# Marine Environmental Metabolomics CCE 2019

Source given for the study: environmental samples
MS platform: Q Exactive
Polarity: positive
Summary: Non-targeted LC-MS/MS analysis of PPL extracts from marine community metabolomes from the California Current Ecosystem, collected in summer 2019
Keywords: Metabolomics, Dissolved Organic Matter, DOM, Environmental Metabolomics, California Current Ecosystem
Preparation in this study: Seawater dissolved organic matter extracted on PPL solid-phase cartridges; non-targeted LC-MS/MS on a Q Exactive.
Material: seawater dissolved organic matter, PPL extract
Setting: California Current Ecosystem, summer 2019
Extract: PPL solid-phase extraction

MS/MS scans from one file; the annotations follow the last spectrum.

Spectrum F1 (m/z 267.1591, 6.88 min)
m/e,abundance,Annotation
151.0755,100,C9H11O2+ loss of C6H12O2
267.1591,88,precursor
193.0861,52,C11H13O3+ loss of C4H10O
249.1485,51,C15H21O3+ loss of H2O
211.0967,35,C11H15O4+ loss of C4H8
189.1276,29,C13H17O+ loss of C2H6O3
123.0808,12,C8H11O+ loss of C7H12O3
231.1380,11,C15H19O2+ loss of 2 H2O
165.0909,9,C10H13O2+ loss of C5H10O2
207.1378,9,C13H19O2+ loss of C2H4O2
119.0858,8,C9H11+ loss of C6H12O4
181.0860,7,C10H13O3+ loss of C5H10O
133.1014,7,
203.1432,7,C14H19O+ loss of CH2O2 + H2O
81.0706,7,C6H9+ loss of C9H14O4
161.0963,6,C11H13O+ loss of C4H10O3
105.0703,6,C8H9+ loss of C7H14O4
147.0806,6,C10H11O+ loss of C5H12O3
171.1170,6,C13H15+ loss of C2H8O4
161.1326,5,C12H17+ loss of C3H6O4
207.1016,5,C12H15O3+ loss of C3H8O
221.1169,5,
93.0703,5,C7H9+ loss of C8H14O4
109.0652,5,C7H9O+ loss of C8H14O3
147.1170,5,C11H15+ loss of C4H8O4
121.1014,5,C9H13+ loss of C6H10O4
145.1012,5,
107.0860,5,C8H11+ loss of C7H12O4
189.0912,5,C12H13O2+ loss of C3H10O2
135.1169,5,C10H15+ loss of C5H8O4
95.0496,4,C6H7O+ loss of C9H16O3
221.1531,4,
235.1329,4,C14H19O3+ loss of CH4O
183.1019,4,
149.0963,4,
185.1328,4,
Spectrum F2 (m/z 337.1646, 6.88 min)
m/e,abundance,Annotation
319.1545,100,C18H23O5+ loss of H2O
337.1643,85,precursor
273.1490,78,C17H21O3+ loss of CH2O2 + H2O
301.1437,57,C18H21O4+ loss of 2 H2O
291.1597,55,C17H23O4+ loss of CH2O2
231.1381,50,C15H19O2+ loss of C3H6O4
245.1537,50,C16H21O2+ loss of C2H4O4
171.1169,48,C13H15+ loss of C5H10O6
107.0860,43,C8H11+
157.1011,43,C12H13+ loss of C6H12O6
145.1013,41,
259.1331,41,C16H19O3+ loss of C2H6O3
159.1170,38,C12H15+ loss of C6H10O6
255.1382,37,C17H19O2+ loss of CH6O4
119.0858,37,C9H11+
213.1277,34,C15H17O+ loss of C3H8O5
203.1069,33,C13H15O2+ loss of C5H10O4
173.0962,33,C12H13O+ loss of C6H12O5
175.1120,31,C12H15O+ loss of C6H10O5
301.1800,31,
161.0962,30,C11H13O+ loss of C7H12O5
93.0704,30,C7H9+
217.1224,30,C14H17O2+ loss of C4H8O4
227.1430,30,C16H19O+ loss of C2H6O5
133.1014,30,
109.0651,30,C7H9O+
189.1275,29,C13H17O+ loss of C5H8O5
185.1328,29,C14H17+ loss of C4H8O6
199.1120,29,C14H15O+ loss of C4H10O5
131.0857,29,C10H11+
121.1014,29,C9H13+
121.0651,28,C8H9O+
319.1902,28,
95.0496,28,C6H7O+
187.1123,27,C13H15O+ loss of C5H10O5
95.0859,27,C7H11+
Spectrum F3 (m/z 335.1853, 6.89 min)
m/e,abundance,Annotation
335.1859,100,precursor
317.1754,91,C19H25O4+ loss of H2O
317.1385,70,
271.1694,55,C18H23O2+ loss of CH2O2 + H2O
243.1380,50,C16H19O2+ loss of C3H8O3
289.1439,49,C17H21O4+ loss of C2H6O
271.1334,47,C17H19O3+ loss of C2H8O2
299.1645,43,C19H23O3+ loss of 2 H2O
275.1282,42,C16H19O4+ loss of C3H8O
145.1012,40,
157.1012,40,C12H13+ loss of C7H14O5
289.1797,39,
229.1227,37,C15H17O2+ loss of C4H10O3
171.1168,37,C13H15+ loss of C6H12O5
119.0858,33,C9H11+
159.1170,33,C12H15+ loss of C7H12O5
187.1117,31,C13H15O+ loss of C6H12O4
107.0859,31,C8H11+
225.1276,29,C16H17O+ loss of C3H10O4
215.1064,28,C14H15O2+ loss of C5H12O3
197.1323,28,C15H17+ loss of C4H10O5
233.0806,27,
299.1281,26,
161.0961,26,C11H13O+ loss of C8H14O4
173.0962,26,C12H13O+ loss of C7H14O4
201.0911,25,C13H13O2+ loss of C6H14O3
81.0705,25,C6H9+
185.1327,24,C14H17+ loss of C5H10O5
215.1426,24,
183.1170,24,C14H15+ loss of C5H12O5
257.1174,24,C16H17O3+ loss of C3H10O2
211.1121,23,
257.1534,23,
109.0650,23,C7H9O+
143.0855,23,C11H11+ loss of C8H16O5
133.1010,23,
Spectrum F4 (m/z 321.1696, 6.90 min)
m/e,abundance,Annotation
321.1705,100,precursor
303.1598,88,C18H23O4+ loss of H2O
257.1541,65,C17H21O2+ loss of CH2O2 + H2O
275.1646,54,C17H23O3+ loss of CH2O2
261.1494,38,C16H21O3+ loss of C2H4O2
285.1491,38,C18H21O3+ loss of 2 H2O
145.1013,33,
133.1014,32,
173.0963,30,C12H13O+ loss of C6H12O4
159.1171,30,C12H15+ loss of C6H10O5
107.0860,30,C8H11+
187.1120,29,C13H15O+ loss of C5H10O4
215.1430,28,C15H19O+ loss of C3H6O4
243.1385,28,C16H19O2+ loss of C2H6O3
157.1013,28,C12H13+ loss of C6H12O5
173.1327,28,C13H17+ loss of C5H8O5
229.1579,28,
119.0858,26,C9H11+
93.0704,25,C7H9+
161.0961,25,C11H13O+ loss of C7H12O4
171.1169,25,C13H15+ loss of C5H10O5
123.0808,24,C8H11O+ loss of C10H14O4
201.1276,24,C14H17O+ loss of C4H8O4
105.0702,24,C8H9+
175.1118,24,C12H15O+ loss of C6H10O4
229.1221,23,C15H17O2+ loss of C3H8O3
159.0804,23,C11H11O+ loss of C7H14O4
215.1071,21,C14H15O2+ loss of C4H10O3
109.0652,21,C7H9O+
197.1328,21,C15H17+ loss of C3H8O5
135.0806,21,C9H11O+ loss of C9H14O4
303.1232,20,
121.1015,20,C9H13+
203.1060,20,
151.0756,20,C9H11O2+ loss of C9H14O3
217.1227,20,C14H17O2+ loss of C4H8O3
Spectrum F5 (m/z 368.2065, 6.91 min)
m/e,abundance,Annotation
333.1700,100,C19H25O5+ loss of H2O + NH3
351.1807,73,C19H27O6+ loss of NH3
287.1646,54,C18H23O3+ loss of CH7NO3
305.1754,53,C18H25O4+ loss of CH5NO2
315.1596,46,C19H23O4+ loss of 2 H2O + NH3
351.1432,32,
333.1334,26,
305.1389,21,C17H21O5+ loss of C2H9NO
269.1543,21,C18H21O2+ loss of CH9NO4
259.1692,21,C17H23O2+ loss of C2H7NO4
273.1490,19,C17H21O3+ loss of C2H9NO3
245.1539,19,C16H21O2+ loss of C3H9NO4
291.1597,19,C17H23O4+ loss of C2H7NO2
155.1068,17,C9H15O2+
165.0913,16,C10H13O2+
187.1117,15,C13H15O+ loss of C6H15NO5
161.0961,15,C11H13O+
241.1586,15,C17H21O+ loss of C2H9NO5
227.1437,15,C16H19O+ loss of C3H11NO5
159.1168,14,C12H15+
119.0858,14,C9H11+
368.2094,14,precursor
145.1013,14,
287.1288,13,C17H19O4+ loss of C2H11NO2
157.1012,13,C12H13+
259.1337,13,C16H19O3+ loss of C3H11NO3
171.1175,12,C13H15+ loss of C6H15NO6
185.1319,12,
203.1065,12,C13H15O2+ loss of C6H15NO4
319.1550,12,C18H23O5+ loss of CH7NO
297.1488,12,C19H21O3+ loss of H9NO3
133.1014,12,
121.1016,12,C9H13+
315.1959,12,
296.0561,12,
107.0859,11,C8H11+
Spectrum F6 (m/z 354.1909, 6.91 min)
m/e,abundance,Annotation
319.1544,100,C18H23O5+ loss of H2O + NH3
337.1646,90,
273.1490,52,C17H21O3+ loss of CH7NO3
291.1591,52,C17H23O4+ loss of CH5NO2
301.1436,40,C18H21O4+ loss of 2 H2O + NH3
245.1538,29,C16H21O2+ loss of C2H7NO4
259.1336,23,C16H19O3+ loss of C2H9NO3
319.1906,22,
277.1436,22,C16H21O4+ loss of C2H7NO2
231.1379,19,C15H19O2+ loss of C3H9NO4
255.1382,18,C17H19O2+ loss of CH9NO4
301.1797,17,
227.1436,16,C16H19O+ loss of C2H9NO5
173.1321,13,C13H17+ loss of C5H11NO6
337.1278,13,
159.1171,13,C12H15+ loss of C6H13NO6
145.1012,12,
273.1846,12,
119.0859,12,C9H11+
217.1229,12,C14H17O2+ loss of C4H11NO4
171.1170,12,C13H15+ loss of C5H13NO6
213.1277,12,C15H17O+ loss of C3H11NO5
275.1645,11,C17H23O3+ loss of CH5NO3
185.1331,11,C14H17+ loss of C4H11NO6
107.0860,10,C8H11+
133.1012,10,
161.0963,10,C11H13O+ loss of C7H15NO5
157.1015,10,C12H13+ loss of C6H15NO6
283.1332,10,C18H19O3+ loss of H9NO3
241.1232,10,C16H17O2+ loss of C2H11NO4
305.1390,10,C17H21O5+ loss of CH7NO
109.0651,10,C7H9O+
173.0967,10,C12H13O+ loss of C6H15NO5
245.1175,9,C15H17O3+ loss of C3H11NO3
175.1125,9,C12H15O+ loss of C6H13NO5
203.1067,9,C13H15O2+ loss of C5H13NO4
Spectrum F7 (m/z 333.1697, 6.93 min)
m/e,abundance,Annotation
333.1706,100,precursor
315.1598,72,C19H23O4+ loss of H2O
287.1648,48,C18H23O3+ loss of CH2O2
269.1542,45,C18H21O2+ loss of CH2O2 + H2O
297.1490,30,C19H21O3+ loss of 2 H2O
213.1276,30,C15H17O+ loss of C4H8O4
157.1013,30,C12H13+ loss of C7H12O5
227.1424,29,
119.0859,27,C9H11+
171.1166,27,C13H15+ loss of C6H10O5
145.1014,26,
315.1956,25,
241.1588,24,C17H21O+ loss of C2H4O4
199.1122,24,C14H15O+ loss of C5H10O4
273.1494,23,C17H21O3+ loss of C2H4O2
255.1388,23,C17H19O2+ loss of C2H6O3
187.1120,22,C13H15O+ loss of C6H10O4
95.0496,22,C6H7O+
159.1171,22,C12H15+ loss of C7H10O5
105.0704,21,C8H9+
185.1327,21,C14H17+ loss of C5H8O5
107.0857,21,C8H11+
133.1014,21,
93.0705,20,C7H9+
241.1223,20,C16H17O2+ loss of C3H8O3
173.1326,19,C13H17+ loss of C6H8O5
255.1112,19,
121.1014,19,C9H13+
83.0498,19,C5H7O+
161.0962,19,C11H13O+ loss of C8H12O4
147.0802,19,C10H11O+ loss of C9H14O4
199.1485,18,C15H19+ loss of C4H6O5
173.0962,18,C12H13O+ loss of C7H12O4
223.1483,18,C17H19+ loss of C2H6O5
135.0805,18,C9H11O+ loss of C10H14O4
81.0706,18,C6H9+
Spectrum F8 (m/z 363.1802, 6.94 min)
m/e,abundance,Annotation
363.1806,100,precursor
345.1703,73,C20H25O5+ loss of H2O
299.1647,64,C19H23O3+ loss of CH2O2 + H2O
327.1592,48,C20H23O4+ loss of 2 H2O
271.1698,45,C18H23O2+ loss of C2H4O4
317.1754,42,C19H25O4+ loss of CH2O2
281.1539,33,C19H21O2+ loss of CH6O4
119.0858,32,C9H11+
171.1169,31,C13H15+ loss of C7H12O6
157.1014,30,C12H13+
107.0859,30,C8H11+
133.1014,29,
145.1012,28,
285.1487,28,C18H21O3+ loss of C2H6O3
239.1428,26,C17H19O+ loss of C3H8O5
253.1588,26,C18H21O+ loss of C2H6O5
257.1541,26,C17H21O2+ loss of C3H6O4
197.1328,24,C15H17+ loss of C5H10O6
93.0703,24,C7H9+
159.1171,23,C12H15+
225.1277,23,C16H17O+ loss of C4H10O5
303.1594,23,C18H23O4+ loss of C2H4O2
211.1117,23,C15H15O+ loss of C5H12O5
95.0860,21,C7H11+
161.0961,21,C11H13O+
143.0856,20,C11H11+
105.0704,20,C8H9+
187.1121,20,C13H15O+ loss of C7H12O5
215.1075,20,C14H15O2+ loss of C6H12O4
109.0651,20,C7H9O+
243.1380,20,C16H19O2+ loss of C4H8O4
151.0752,20,C9H11O2+
175.1117,20,C12H15O+ loss of C8H12O5
229.1228,20,C15H17O2+ loss of C5H10O4
147.0810,20,C10H11O+
95.0497,20,C6H7O+
Spectrum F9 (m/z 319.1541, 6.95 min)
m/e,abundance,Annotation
319.1543,100,precursor
301.1439,93,C18H21O4+ loss of H2O
255.1375,49,
273.1491,45,C17H21O3+ loss of CH2O2
259.1324,42,
213.1274,42,C15H17O+ loss of C3H6O4
241.1229,39,C16H17O2+ loss of C2H6O3
301.1801,35,
227.1429,33,C16H19O+ loss of C2H4O4
245.0805,30,
283.1335,30,C18H19O3+ loss of 2 H2O
171.1169,29,C13H15+ loss of C5H8O5
157.1012,28,C12H13+ loss of C6H10O5
185.1324,26,C14H17+ loss of C4H6O5
199.1122,25,C14H15O+ loss of C4H8O4
145.1011,24,
159.1170,23,C12H15+ loss of C6H8O5
287.1027,23,
93.0704,23,C7H9+
269.0927,22,
231.1373,22,
105.0704,22,C8H9+
119.0859,21,C9H11+
245.1536,20,C16H21O2+ loss of C2H2O3
107.0859,20,C8H11+
109.0651,20,C7H9O+
143.0856,19,C11H11+ loss of C7H12O5
121.0650,19,C8H9O+ loss of C10H14O4
133.1012,19,
195.1169,19,C15H15+ loss of C3H8O5
161.0959,19,C11H13O+ loss of C7H10O4
273.1848,19,
91.0548,18,C7H7+
173.1327,18,C13H17+ loss of C5H6O5
209.1330,18,C16H17+ loss of C2H6O5
283.1696,18,
Spectrum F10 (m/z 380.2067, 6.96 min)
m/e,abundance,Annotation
345.1705,100,C20H25O5+ loss of H2O + NH3
363.1812,99,C20H27O6+ loss of NH3
299.1649,53,C19H23O3+ loss of CH7NO3
317.1758,50,C19H25O4+ loss of CH5NO2
327.1599,46,C20H23O4+ loss of 2 H2O + NH3
363.1429,26,
271.1699,26,C18H23O2+ loss of C2H7NO4
380.2113,24,precursor
257.1538,22,C17H21O2+ loss of C3H9NO4
281.1547,22,C19H21O2+ loss of CH9NO4
345.1332,22,
285.1491,20,C18H21O3+ loss of C2H9NO3
317.1389,20,C18H21O5+ loss of C2H9NO
303.1597,17,C18H23O4+ loss of C2H7NO2
239.1426,14,
253.1589,14,C18H21O+ loss of C2H9NO5
171.1169,13,C13H15+
301.1806,13,C19H25O3+ loss of CH5NO3
299.1288,13,C18H19O4+ loss of C2H11NO2
157.1015,13,C12H13+
93.0705,13,C7H9+
119.0858,13,C9H11+
267.1381,12,C18H19O2+ loss of C2H11NO4
133.1016,12,
309.1503,12,C20H21O3+ loss of H9NO3
173.0964,11,C12H13O+
197.1330,11,C15H17+ loss of C5H13NO6
145.1013,11,
159.1167,11,C12H15+
255.1749,11,C18H23O+ loss of C2H7NO5
229.1223,11,C15H17O2+ loss of C5H13NO4
161.0963,11,C11H13O+
243.1388,11,C16H19O2+ loss of C4H11NO4
95.0860,10,C7H11+
95.0498,10,C6H7O+
271.1343,10,C17H19O3+ loss of C3H11NO3
Spectrum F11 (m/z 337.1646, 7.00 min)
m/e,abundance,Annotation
319.1548,100,C18H23O5+ loss of H2O
337.1643,83,precursor
273.1493,81,C17H21O3+ loss of CH2O2 + H2O
320.1570,75,
302.1476,64,
245.1539,56,C16H21O2+ loss of C2H4O4
301.1441,54,C18H21O4+ loss of 2 H2O
291.1602,52,C17H23O4+ loss of CH2O2
259.1331,49,C16H19O3+ loss of C2H6O3
171.1170,46,C13H15+ loss of C5H10O6
231.1384,46,C15H19O2+ loss of C3H6O4
185.1328,44,C14H17+ loss of C4H8O6
119.0858,43,C9H11+
319.1909,40,
157.1013,39,C12H13+ loss of C6H12O6
255.1385,38,C17H19O2+ loss of CH6O4
227.1431,38,C16H19O+ loss of C2H6O5
135.0806,37,C9H11O+
145.1013,37,
213.1276,36,C15H17O+ loss of C3H8O5
161.0961,36,C11H13O+ loss of C7H12O5
107.0859,36,C8H11+
133.1015,36,
105.0703,35,C8H9+
173.1325,35,C13H17+ loss of C5H8O6
93.0704,35,C7H9+
217.1223,34,C14H17O2+ loss of C4H8O4
175.1121,34,C12H15O+ loss of C6H10O5
203.1064,32,C13H15O2+ loss of C5H10O4
95.0860,32,C7H11+
159.1172,32,C12H15+ loss of C6H10O6
147.0807,31,C10H11O+ loss of C8H14O5
123.0808,31,C8H11O+
109.1016,30,C8H13+
277.1444,29,C16H21O4+ loss of C2H4O2
149.0963,29,C10H13O+ loss of C8H12O5
Spectrum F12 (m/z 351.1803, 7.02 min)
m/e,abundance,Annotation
333.1706,100,C19H25O5+ loss of H2O
287.1649,86,C18H23O3+ loss of CH2O2 + H2O
351.1813,84,precursor
315.1596,79,C19H23O4+ loss of 2 H2O
145.1013,46,
273.1493,45,C17H21O3+ loss of C2H6O3
269.1541,45,C18H21O2+ loss of CH6O4
305.1758,44,C18H25O4+ loss of CH2O2
119.0858,44,C9H11+
173.1328,40,C13H17+ loss of C6H10O6
171.1171,39,C13H15+ loss of C6H12O6
159.1168,39,C12H15+ loss of C7H12O6
259.1342,39,C16H19O3+ loss of C3H8O3
241.1588,39,C17H21O+ loss of C2H6O5
107.0860,38,C8H11+
245.1537,38,C16H21O2+ loss of C3H6O4
133.1014,37,
259.1697,37,C17H23O2+ loss of C2H4O4
227.1430,37,C16H19O+ loss of C3H8O5
109.0652,36,C7H9O+
105.0703,36,C8H9+
187.1119,36,C13H15O+ loss of C6H12O5
249.1121,35,C14H17O4+ loss of C5H10O2
135.0807,35,C9H11O+
185.1330,34,C14H17+ loss of C5H10O6
203.1066,34,C13H15O2+ loss of C6H12O4
255.1381,33,C17H19O2+ loss of C2H8O4
217.1223,32,C14H17O2+ loss of C5H10O4
231.1380,32,C15H19O2+ loss of C4H8O4
157.1011,32,C12H13+ loss of C7H14O6
95.0862,31,C7H11+
287.1291,30,C17H19O4+ loss of C2H8O2
161.0965,30,C11H13O+ loss of C8H14O5
213.1281,30,C15H17O+ loss of C4H10O5
334.1720,30,
123.0806,29,C8H11O+
Spectrum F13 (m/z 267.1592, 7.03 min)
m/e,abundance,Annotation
267.1591,100,precursor
249.1486,53,C15H21O3+ loss of H2O
193.0863,42,C11H13O3+ loss of C4H10O
147.1170,41,C11H15+ loss of C4H8O4
91.0548,38,C7H7+ loss of C8H16O4
157.1014,36,C12H13+ loss of C3H10O4
175.1118,35,C12H15O+ loss of C3H8O3
119.0858,35,C9H11+ loss of C6H12O4
133.1014,34,
95.0497,33,C6H7O+ loss of C9H16O3
105.0703,33,C8H9+ loss of C7H14O4
81.0706,29,C6H9+ loss of C9H14O4
93.0704,24,C7H9+ loss of C8H14O4
231.1382,22,C15H19O2+ loss of 2 H2O
131.0858,22,C10H11+ loss of C5H12O4
109.1016,21,C8H13+ loss of C7H10O4
97.0653,21,C6H9O+ loss of C9H14O3
121.1015,20,C9H13+ loss of C6H10O4
151.0756,19,C9H11O2+ loss of C6H12O2
79.0549,19,C6H7+ loss of C9H16O4
107.0860,19,C8H11+ loss of C7H12O4
95.0861,18,C7H11+ loss of C8H12O4
109.0653,17,C7H9O+ loss of C8H14O3
149.0962,17,C10H13O+ loss of C5H10O3
189.1275,17,C13H17O+ loss of C2H6O3
129.0701,17,C10H9+ loss of C5H14O4
123.0806,16,C8H11O+ loss of C7H12O3
147.0806,15,C10H11O+ loss of C5H12O3
221.1531,14,
137.0963,14,C9H13O+ loss of C6H10O3
165.0912,13,C10H13O2+ loss of C5H10O2
161.1325,13,C12H17+ loss of C3H6O4
191.1433,13,C13H19O+ loss of C2H4O3
83.0499,13,C5H7O+ loss of C10H16O3
203.1434,12,C14H19O+ loss of CH2O2 + H2O
193.0728,12,
Spectrum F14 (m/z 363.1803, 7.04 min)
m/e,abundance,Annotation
363.1806,100,precursor
345.1704,85,C20H25O5+ loss of H2O
299.1649,74,C19H23O3+ loss of CH2O2 + H2O
215.1431,58,C15H19O+ loss of C5H8O5
317.1755,48,C19H25O4+ loss of CH2O2
173.0962,48,C12H13O+ loss of C8H14O5
327.1597,44,C20H23O4+ loss of 2 H2O
271.1699,43,C18H23O2+ loss of C2H4O4
119.0858,42,C9H11+
147.0808,41,C10H11O+
145.1013,39,
145.0648,39,C10H9O+
159.0806,37,C11H11O+
281.1541,37,C19H21O2+ loss of CH6O4
171.1168,36,C13H15+ loss of C7H12O6
285.1491,36,C18H21O3+ loss of C2H6O3
107.0860,35,C8H11+
135.0806,32,C9H11O+
93.0704,32,C7H9+
161.0962,32,C11H13O+
257.1541,31,C17H21O2+ loss of C3H6O4
253.1589,30,C18H21O+ loss of C2H6O5
105.0704,30,C8H9+
121.1015,30,C9H13+
243.1382,30,C16H19O2+ loss of C4H8O4
109.0652,30,C7H9O+
157.1013,30,C12H13+
211.1481,29,C16H19+ loss of C4H8O6
95.0861,29,C7H11+
163.1116,28,C11H15O+
197.1327,28,C15H17+ loss of C5H10O6
229.1225,28,C15H17O2+ loss of C5H10O4
199.1122,28,C14H15O+ loss of C6H12O5
159.1167,28,C12H15+
239.1432,27,C17H19O+ loss of C3H8O5
169.1013,27,C13H13+ loss of C7H14O6
Spectrum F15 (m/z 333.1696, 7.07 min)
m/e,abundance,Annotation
333.1698,100,precursor
315.1594,64,C19H23O4+ loss of H2O
287.1646,48,C18H23O3+ loss of CH2O2
269.1540,47,C18H21O2+ loss of CH2O2 + H2O
241.1589,32,C17H21O+ loss of C2H4O4
171.1170,30,C13H15+ loss of C6H10O5
173.1326,30,C13H17+ loss of C6H8O5
185.1328,30,C14H17+ loss of C5H8O5
297.1485,30,C19H21O3+ loss of 2 H2O
243.1743,29,C17H23O+ loss of C2H2O4
217.0860,28,C13H13O3+ loss of C6H12O2
315.1962,28,
273.1491,27,C17H21O3+ loss of C2H4O2
119.0858,27,C9H11+
157.1013,26,C12H13+ loss of C7H12O5
255.1380,26,C17H19O2+ loss of C2H6O3
159.1169,26,C12H15+ loss of C7H10O5
213.1277,25,C15H17O+ loss of C4H8O4
199.1118,24,C14H15O+ loss of C5H10O4
133.1013,23,
145.1010,22,
227.1432,22,C16H19O+ loss of C3H6O4
187.1123,22,C13H15O+ loss of C6H10O4
95.0861,22,C7H11+
107.0859,21,C8H11+
173.0966,20,C12H13O+ loss of C7H12O4
105.0702,20,C8H9+
93.0703,19,C7H9+
315.1236,19,
121.1017,19,C9H13+
183.1166,19,C14H15+ loss of C5H10O5
227.1789,19,
259.1700,19,C17H23O2+ loss of C2H2O3
131.0857,18,C10H11+
161.0962,18,C11H13O+ loss of C8H12O4
245.1531,17,
Spectrum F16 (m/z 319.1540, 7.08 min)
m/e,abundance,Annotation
319.1545,100,precursor
301.1442,64,C18H21O4+ loss of H2O
301.1805,44,
273.1492,42,C17H21O3+ loss of CH2O2
157.1013,41,C12H13+ loss of C6H10O5
255.1379,35,C17H19O2+ loss of CH2O2 + H2O
259.1329,34,C16H19O3+ loss of C2H4O2
171.1170,33,C13H15+ loss of C5H8O5
119.0859,33,C9H11+
95.0496,30,C6H7O+
227.1432,29,C16H19O+ loss of C2H4O4
213.1279,27,C15H17O+ loss of C3H6O4
185.1327,26,C14H17+ loss of C4H6O5
145.1014,26,
241.1229,26,C16H17O2+ loss of C2H6O3
283.1338,26,C18H19O3+ loss of 2 H2O
109.0651,25,C7H9O+
165.0908,24,C10H13O2+ loss of C8H10O3
159.1169,23,C12H15+ loss of C6H8O5
173.0964,23,C12H13O+ loss of C6H10O4
217.1223,22,C14H17O2+ loss of C4H6O3
147.0808,22,C10H11O+ loss of C8H12O4
107.0860,22,C8H11+
81.0705,21,C6H9+
143.0858,21,C11H11+ loss of C7H12O5
161.0960,21,C11H13O+ loss of C7H10O4
133.1012,21,
175.1122,21,C12H15O+ loss of C6H8O4
135.0806,20,C9H11O+ loss of C9H12O4
273.1848,20,
173.1323,20,C13H17+ loss of C5H6O5
199.1115,20,C14H15O+ loss of C4H8O4
255.1744,20,
245.1539,19,C16H21O2+ loss of C2H2O3
121.1014,19,C9H13+ loss of C9H10O5
105.0703,19,C8H9+
Spectrum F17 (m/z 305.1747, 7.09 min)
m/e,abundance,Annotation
305.1753,100,precursor
287.1643,70,C18H23O3+ loss of H2O
269.1540,30,C18H21O2+ loss of 2 H2O
241.1588,27,C17H21O+ loss of CH2O2 + H2O
245.1532,27,
259.1696,24,C17H23O2+ loss of CH2O2
157.1013,22,C12H13+ loss of C6H12O4
171.1171,22,C13H15+ loss of C5H10O4
287.1289,21,
159.1170,20,C12H15+ loss of C6H10O4
191.1068,19,C12H15O2+ loss of C6H10O2
145.1013,19,
199.1118,19,C14H15O+ loss of C4H10O3
259.1334,18,C16H19O3+ loss of C2H6O
119.0858,17,C9H11+ loss of C9H14O4
133.1014,17,
185.1327,17,C14H17+ loss of C4H8O4
227.1431,16,C16H19O+ loss of C2H6O3
161.0962,16,C11H13O+ loss of C7H12O3
109.0653,16,C7H9O+ loss of C11H16O3
296.1935,14,
201.1272,14,C14H17O+ loss of C4H8O3
203.1067,14,C13H15O2+ loss of C5H10O2
213.1279,14,C15H17O+ loss of C3H8O3
185.0963,14,C13H13O+ loss of C5H12O3
105.0704,14,C8H9+
143.0857,14,C11H11+ loss of C7H14O4
135.0806,13,C9H11O+ loss of C9H14O3
227.1068,13,C15H15O2+ loss of C3H10O2
199.1483,13,
245.1173,12,C15H17O3+ loss of C3H8O
183.1168,12,
247.1333,12,C15H19O3+ loss of C3H6O
189.0909,12,C12H13O2+ loss of C6H12O2
187.1115,12,C13H15O+ loss of C5H10O3
107.0858,12,C8H11+ loss of C10H14O4
Spectrum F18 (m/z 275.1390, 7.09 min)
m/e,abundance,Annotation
275.1393,100,precursor
136.0759,96,C8H10NO+ loss of C7H9NO2
152.0707,48,C8H10NO2+ loss of C7H9NO
108.0812,31,C7H10N+ loss of C8H9NO3
93.0705,12,C7H9+ loss of C8H10N2O3
247.1449,11,C14H19N2O2+ loss of CO
258.1125,11,C15H16NO3+ loss of NH3
215.1431,9,
91.0548,6,C7H7+ loss of C8H12N2O3
257.1251,5,
140.0709,4,C7H10NO2+ loss of C8H9NO
229.1198,4,
257.1547,4,
187.1117,3,
145.1010,3,
138.0552,3,
81.0706,3,
171.1170,3,
159.0807,3,
215.1078,3,
133.1014,3,
138.0915,3,
94.0657,3,
159.1169,3,
230.1174,3,
93.0580,3,
173.0964,3,
183.1169,2,
119.0858,2,
229.1595,2,
105.0703,2,
95.0497,2,
109.0655,2,
131.0857,2,
247.1819,2,
157.1012,2,

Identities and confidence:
F1 (267.1591): Ion C15H23O4+, likely [M+H]+ of C15H22O4; structure open.
F2 (337.1646): The ion is C18H25O6+.
F3 (335.1853): The ion is C19H27O5+.
F4 (321.1696): The ion is C18H25O5+.
F5 (368.2065): Ion C19H30NO6+, likely [M+NH4]+ of C19H26O6; structure open.
F6 (354.1909): Ion C18H28NO6+, likely [M+NH4]+ of C18H24O6; structure open.
F7 (333.1697): The ion is C19H25O5+.
F8 (363.1802): The ion is C20H27O6+.
F9 (319.1541): The ion is C18H23O5+. Possibly formed in the source.
F10 (380.2067): The ion is C20H30NO6+.
F11 (337.1646): Ion C18H25O6+, likely [M+H]+ of C18H24O6; structure open.
F12 (351.1803): The ion is C19H27O6+.
F13 (267.1592): The ion is C15H23O4+.
F14 (363.1803): The ion is C20H27O6+.
F15 (333.1696): The ion is C19H25O5+.
F16 (319.1540): The ion is C18H23O5+. Possibly formed in the source.
F17 (305.1747): Level 3: related to the [M+H]+ ion of parthenolide, C=C1C(=O)OC2C1CCC(C)=CCCC1(C)OC21, with +C3H4O (+56.0262 Da). So [M+H]+ of C18H24O4. The link is tentative. Possibly an in-source product of F12.
F18 (275.1390): Ion C15H19N2O3+, likely [M+H]+ of C15H18N2O3; structure open.
